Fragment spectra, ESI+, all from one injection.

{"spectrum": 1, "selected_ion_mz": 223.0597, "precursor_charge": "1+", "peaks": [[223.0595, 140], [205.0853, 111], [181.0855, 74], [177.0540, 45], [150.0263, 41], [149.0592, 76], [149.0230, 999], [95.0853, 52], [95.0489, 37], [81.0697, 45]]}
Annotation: Likely formula C11H10O5 ([M+H]+, ion C11H11O5+). Eluted at 0.1 min.
Peak assignments: 149.0230 C8H5O3+ | 149.0592 C9H9O2+ | 177.0540 C10H9O3+ | 223.0595 precursor

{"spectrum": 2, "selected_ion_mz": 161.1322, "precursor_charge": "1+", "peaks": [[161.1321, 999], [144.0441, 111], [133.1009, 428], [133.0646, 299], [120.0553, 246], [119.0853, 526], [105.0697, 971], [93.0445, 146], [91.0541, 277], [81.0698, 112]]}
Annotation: Ion formula C12H17+; adduct and structure open. Eluted at 0.2 min.
Peak assignments: 81.0698 C6H9+ | 91.0541 C7H7+ | 105.0697 C8H9+ | 119.0853 C9H11+ | 133.1009 C10H13+ | 161.1321 precursor

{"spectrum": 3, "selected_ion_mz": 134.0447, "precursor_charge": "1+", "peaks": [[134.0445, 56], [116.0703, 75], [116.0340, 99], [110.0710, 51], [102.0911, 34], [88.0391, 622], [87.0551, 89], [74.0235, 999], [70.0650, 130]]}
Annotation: Ion formula C4H8NO4+; adduct and structure open. Likely class: Carboxylic acids and derivatives. Eluted at 0.2 min.
Peak assignments: 74.0235 C2H4NO2+ | 88.0391 C3H6NO2+ | 116.0340 C4H6NO3+ | 134.0445 precursor

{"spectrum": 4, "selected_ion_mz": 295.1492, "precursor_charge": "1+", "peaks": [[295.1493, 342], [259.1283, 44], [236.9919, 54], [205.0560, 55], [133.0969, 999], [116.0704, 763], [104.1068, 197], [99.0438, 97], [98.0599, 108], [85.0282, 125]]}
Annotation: Likely formula C11H22N2O7 ([M+H]+, ion C11H23N2O7+). Eluted at 0.3 min.
Peak assignments: 85.0282 C4H5O2+ | 98.0599 C5H8NO+ | 99.0438 C5H7O2+ | 104.1068 C5H14NO+ | 116.0704 C5H10NO2+ | 133.0969 C5H13N2O2+ | 259.1283 C11H19N2O5+ | 295.1493 precursor

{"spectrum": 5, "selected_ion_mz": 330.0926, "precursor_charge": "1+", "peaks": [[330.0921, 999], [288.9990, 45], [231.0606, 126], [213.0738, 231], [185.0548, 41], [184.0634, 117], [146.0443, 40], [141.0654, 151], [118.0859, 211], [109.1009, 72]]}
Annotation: Ion C12H16N3O8+; neutral C12H15N3O8, RDBE 7; structure open. Eluted at 0.3 min.
Peak assignments: 109.1009 C8H13+ | 118.0859 C5H12NO2+ | 141.0654 C6H9N2O2+ | 146.0443 C5H8NO4+ | 184.0634 C11H8N2O+• | 185.0548 C7H9N2O4+ | 213.0738 C8H11N3O4+• | 231.0606 C8H11N2O6+ | 330.0921 precursor

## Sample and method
Mass spectrometer: Q Exactive
Method: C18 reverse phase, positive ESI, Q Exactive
Run type: pooled QC
Data set: Chemical and Genetic Fungal Diversity
Keywords: LCMS, ALTERNARIA
